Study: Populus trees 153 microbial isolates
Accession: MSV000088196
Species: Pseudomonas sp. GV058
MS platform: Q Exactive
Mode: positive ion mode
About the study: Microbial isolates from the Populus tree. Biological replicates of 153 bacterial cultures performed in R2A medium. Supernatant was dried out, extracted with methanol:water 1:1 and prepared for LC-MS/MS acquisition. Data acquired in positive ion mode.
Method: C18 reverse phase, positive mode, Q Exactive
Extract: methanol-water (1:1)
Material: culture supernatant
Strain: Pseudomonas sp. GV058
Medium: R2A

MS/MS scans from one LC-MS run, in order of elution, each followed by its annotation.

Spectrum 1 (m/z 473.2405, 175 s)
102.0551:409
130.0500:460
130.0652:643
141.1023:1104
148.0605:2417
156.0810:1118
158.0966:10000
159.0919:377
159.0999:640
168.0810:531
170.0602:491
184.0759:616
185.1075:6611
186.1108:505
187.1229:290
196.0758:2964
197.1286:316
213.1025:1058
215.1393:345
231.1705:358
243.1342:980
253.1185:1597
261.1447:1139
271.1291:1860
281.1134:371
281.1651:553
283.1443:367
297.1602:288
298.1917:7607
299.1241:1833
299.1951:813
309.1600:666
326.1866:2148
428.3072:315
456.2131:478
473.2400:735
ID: Ion C24H33N4O6+, likely [M+H]+ of C24H32N4O6; structure open.
Peaks:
  102.0551 C4H8NO2+
  130.0500 C5H8NO3+
  130.0652 C9H8N+
  141.1023 C7H13N2O+
  148.0605 C5H10NO4+
  156.0810 C11H10N+
  158.0966 C11H12N+
  168.0810 C12H10N+
  170.0602 C11H8NO+
  184.0759 C12H10NO+
  185.1075 C12H13N2+
  196.0758 C13H10NO+
  213.1025 C13H13N2O+
  243.1342 C11H19N2O4+
  253.1185 C12H17N2O4+
  261.1447 C11H21N2O5+
  271.1291 C12H19N2O5+
  281.1651 C18H21N2O+
  298.1917 C18H24N3O+
  299.1241 C13H19N2O6+
  309.1600 C19H21N2O2+
  326.1866 C19H24N3O2+
  456.2131 C24H30N3O6+ (loss of NH3)
  473.2400 C24H33N4O6+ (precursor)

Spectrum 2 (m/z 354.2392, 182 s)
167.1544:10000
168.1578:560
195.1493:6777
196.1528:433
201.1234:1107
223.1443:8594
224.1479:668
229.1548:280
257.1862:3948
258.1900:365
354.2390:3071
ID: Ion C18H32N3O4+, likely [M+H]+ of C18H31N3O4; structure open. Likely class: Carboxylic acids and derivatives.
Peaks:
  167.1544 C10H19N2+
  195.1493 C11H19N2O+
  201.1234 C9H17N2O3+
  223.1443 C12H19N2O2+
  257.1862 C13H25N2O3+ (loss of C5H7NO)
  354.2390 C18H32N3O4+ (precursor)

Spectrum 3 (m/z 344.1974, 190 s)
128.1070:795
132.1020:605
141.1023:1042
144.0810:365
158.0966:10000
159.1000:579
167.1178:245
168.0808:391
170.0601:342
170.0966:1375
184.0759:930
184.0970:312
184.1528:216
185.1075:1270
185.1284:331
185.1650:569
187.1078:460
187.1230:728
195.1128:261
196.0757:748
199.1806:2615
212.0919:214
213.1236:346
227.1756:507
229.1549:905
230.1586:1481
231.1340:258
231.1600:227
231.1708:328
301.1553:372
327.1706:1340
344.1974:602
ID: Ion C19H26N3O3+, likely [M+H]+ of C19H25N3O3; structure open.
Peaks:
  128.1070 C7H14NO+
  132.1020 C6H14NO2+
  141.1023 C7H13N2O+
  158.0966 C11H12N+
  170.0966 C12H12N+
  184.0759 C12H10NO+
  185.1075 C12H13N2+
  185.1650 C10H21N2O+
  187.1078 C8H15N2O3+
  187.1230 C12H15N2+
  196.0757 C13H10NO+
  229.1549 C11H21N2O3+
  327.1706 C19H23N2O3+ (loss of NH3)
  344.1974 C19H26N3O3+ (precursor)

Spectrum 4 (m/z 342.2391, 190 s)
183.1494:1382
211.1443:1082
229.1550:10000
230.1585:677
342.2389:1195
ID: diprotin A, CCC(C)C(N)C(=O)N1CCCC1C(=O)NC(C(=O)O)C(C)CC or a close isomer (C17H31N3O4, [M+H]+).
Ranked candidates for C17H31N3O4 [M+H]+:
  diprotin A, CCC(C)C(N)C(=O)N1CCCC1C(=O)NC(C(=O)O)C(C)CC 20%
  Leu-Pro-Ile, CCC(C)C(NC(=O)C1CCCN1C(=O)C(N)CC(C)C)C(=O)O 7%
  Ile-Pro-Leu, CCC(C)C(N)C(=O)N1CCCC1C(=O)NC(CC(C)C)C(=O)O 6%
  Leu-Pro-Leu, CC(C)CC(N)C(=O)N1CCCC1C(=O)NC(CC(C)C)C(=O)O 5%
  not listed 62%
Peaks:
  183.1494 C10H19N2O+
  211.1443 C11H19N2O2+
  229.1550 C11H21N2O3+
  342.2389 C17H32N3O4+ (precursor)

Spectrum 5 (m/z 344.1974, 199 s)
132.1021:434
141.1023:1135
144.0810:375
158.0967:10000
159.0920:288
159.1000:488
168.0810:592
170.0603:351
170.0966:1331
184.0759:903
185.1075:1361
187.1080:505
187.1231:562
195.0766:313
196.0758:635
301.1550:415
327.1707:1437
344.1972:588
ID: The ion is C19H26N3O3+.
Peaks:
  132.1021 C6H14NO2+
  141.1023 C7H13N2O+
  158.0967 C11H12N+
  168.0810 C12H10N+
  170.0966 C12H12N+
  184.0759 C12H10NO+
  185.1075 C12H13N2+
  187.1080 C8H15N2O3+
  187.1231 C12H15N2+
  196.0758 C13H10NO+
  301.1550 C17H21N2O3+ (loss of C2H5N)
  327.1707 C19H23N2O3+ (loss of NH3)
  344.1972 C19H26N3O3+ (precursor)

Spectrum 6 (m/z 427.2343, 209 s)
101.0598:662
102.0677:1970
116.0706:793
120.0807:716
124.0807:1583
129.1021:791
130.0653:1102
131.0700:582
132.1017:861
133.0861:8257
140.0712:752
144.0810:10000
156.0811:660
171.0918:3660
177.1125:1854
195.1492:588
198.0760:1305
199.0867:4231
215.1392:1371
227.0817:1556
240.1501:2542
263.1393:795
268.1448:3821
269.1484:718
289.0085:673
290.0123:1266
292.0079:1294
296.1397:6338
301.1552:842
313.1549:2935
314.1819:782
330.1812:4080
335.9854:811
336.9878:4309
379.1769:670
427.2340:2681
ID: Ion C23H31N4O4+, likely [M+H]+ of C23H30N4O4; structure open.
Peaks:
  101.0598 C5H9O2+
  116.0706 C5H10NO2+
  120.0807 C8H10N+
  130.0653 C9H8N+
  131.0700 C6H11O3+
  132.1017 C6H14NO2+
  140.0712 C7H10NO2+
  144.0810 C10H10N+
  156.0811 C11H10N+
  171.0918 C11H11N2+
  195.1492 C11H19N2O+
  198.0760 C9H12NO4+
  199.0867 C12H11N2O+
  215.1392 C10H19N2O3+
  227.0817 C13H11N2O2+
  240.1501 C15H18N3+
  263.1393 C14H19N2O3+
  268.1448 C16H18N3O+
  296.1397 C17H18N3O2+
  301.1552 C17H21N2O3+
  313.1549 C18H21N2O3+
  330.1812 C18H24N3O3+ (loss of C5H7NO)
  379.1769 C21H23N4O3+ (loss of C2H8O)
  427.2340 C23H31N4O4+ (precursor)

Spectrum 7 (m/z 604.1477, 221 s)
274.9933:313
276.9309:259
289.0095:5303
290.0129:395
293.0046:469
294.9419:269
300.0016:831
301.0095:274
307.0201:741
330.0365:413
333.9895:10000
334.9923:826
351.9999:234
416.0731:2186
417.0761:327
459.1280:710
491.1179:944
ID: Unknown.

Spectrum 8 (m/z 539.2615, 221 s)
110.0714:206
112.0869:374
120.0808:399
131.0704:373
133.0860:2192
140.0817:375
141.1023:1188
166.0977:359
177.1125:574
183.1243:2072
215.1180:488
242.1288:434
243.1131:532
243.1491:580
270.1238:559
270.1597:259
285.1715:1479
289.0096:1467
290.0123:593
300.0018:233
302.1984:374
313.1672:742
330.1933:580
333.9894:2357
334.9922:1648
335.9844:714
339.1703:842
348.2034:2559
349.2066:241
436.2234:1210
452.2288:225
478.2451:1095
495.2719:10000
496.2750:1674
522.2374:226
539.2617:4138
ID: Ion C27H35N6O6+, likely [M+H]+ of C27H34N6O6; structure open.
Peaks:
  141.1023 C7H13N2O+
  183.1243 C8H15N4O+
  215.1180 C13H15N2O+
  242.1288 C14H16N3O+
  243.1131 C14H15N2O2+
  243.1491 C15H19N2O+
  270.1238 C15H16N3O2+
  285.1715 C16H21N4O+
  330.1933 C17H24N5O2+
  339.1703 C20H23N2O3+
  348.2034 C17H26N5O3+
  436.2234 C25H30N3O4+
  478.2451 C26H32N5O4+ (loss of CH3NO2)
  495.2719 C26H35N6O4+ (loss of CO2)
  539.2617 C27H35N6O6+ (precursor)

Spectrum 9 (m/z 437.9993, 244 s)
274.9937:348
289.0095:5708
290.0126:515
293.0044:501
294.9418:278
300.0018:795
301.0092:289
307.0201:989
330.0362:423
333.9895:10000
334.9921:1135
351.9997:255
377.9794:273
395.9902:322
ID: Not annotated.

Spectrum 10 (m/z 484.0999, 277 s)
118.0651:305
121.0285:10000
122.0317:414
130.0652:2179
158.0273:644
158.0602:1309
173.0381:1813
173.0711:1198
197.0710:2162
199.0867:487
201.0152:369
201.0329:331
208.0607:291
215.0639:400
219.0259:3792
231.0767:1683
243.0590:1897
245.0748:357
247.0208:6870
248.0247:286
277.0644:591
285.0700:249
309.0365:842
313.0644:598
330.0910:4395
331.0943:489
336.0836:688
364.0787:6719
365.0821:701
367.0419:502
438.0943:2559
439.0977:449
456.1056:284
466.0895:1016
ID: Ion C23H22N3O5S2+, likely [M+H]+ of C23H21N3O5S2; structure open.
Peaks:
  121.0285 C7H5O2+
  130.0652 C9H8N+
  158.0273 C6H8NO2S+
  158.0602 C10H8NO+
  173.0711 C10H9N2O+
  197.0710 C12H9N2O+
  199.0867 C12H11N2O+
  215.0639 C12H11N2S+
  231.0767 C12H11N2O3+
  243.0590 C13H11N2OS+
  313.0644 C16H13N2O3S+
  330.0910 C16H16N3O3S+
  336.0836 C15H18N3O2S2+
  364.0787 C16H18N3O3S2+
  367.0419 C15H15N2O5S2+
  438.0943 C22H20N3O3S2+ (loss of CH2O2)
  466.0895 C23H20N3O4S2+ (loss of H2O)

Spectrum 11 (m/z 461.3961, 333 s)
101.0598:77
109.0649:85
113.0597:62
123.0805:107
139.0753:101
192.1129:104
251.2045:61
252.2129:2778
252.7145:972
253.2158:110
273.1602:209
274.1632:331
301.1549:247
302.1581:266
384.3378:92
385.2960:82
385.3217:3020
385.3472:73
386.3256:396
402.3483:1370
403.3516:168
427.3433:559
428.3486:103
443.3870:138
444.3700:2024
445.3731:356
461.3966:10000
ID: Unassigned.

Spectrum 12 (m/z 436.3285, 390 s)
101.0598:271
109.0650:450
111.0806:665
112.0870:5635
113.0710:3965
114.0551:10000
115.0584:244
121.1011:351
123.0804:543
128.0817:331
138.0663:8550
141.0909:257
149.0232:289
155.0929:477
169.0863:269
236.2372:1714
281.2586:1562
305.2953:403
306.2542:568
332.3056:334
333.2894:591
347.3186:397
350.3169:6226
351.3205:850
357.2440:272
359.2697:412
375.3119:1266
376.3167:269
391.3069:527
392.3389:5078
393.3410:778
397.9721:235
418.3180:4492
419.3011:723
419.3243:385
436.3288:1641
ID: Tentative composition C23H42N5O3+.
Ranked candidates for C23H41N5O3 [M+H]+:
  NC(N)=NCC(=CC(=O)O)C(CCCCCCCCCCCCCO)NC1=NC=CC1 23%
  not listed 77%
Peaks:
  109.0650 C7H9O+
  111.0806 C7H11O+
  112.0870 C5H10N3+
  113.0710 C5H9N2O+
  114.0551 C5H8NO2+
  123.0804 C8H11O+
  138.0663 C6H8N3O+
  155.0929 C6H11N4O+
  236.2372 C16H30N+
  281.2586 C17H33N2O+
  305.2953 C20H37N2+
  306.2542 C18H32N3O+
  333.2894 C21H37N2O+
  350.3169 C21H40N3O+ (loss of C2H2N2O2)
  359.2697 C22H35N2O2+ (loss of CH7N3O)
  375.3119 C22H39N4O+ (loss of CH3NO2)
  391.3069 C22H39N4O2+ (loss of CH3NO)
  392.3389 C22H42N5O+ (loss of CO2)
  418.3180 C23H40N5O2+ (loss of H2O)
  419.3011 C23H39N4O3+ (loss of NH3)
  436.3288 C23H42N5O3+ (precursor)
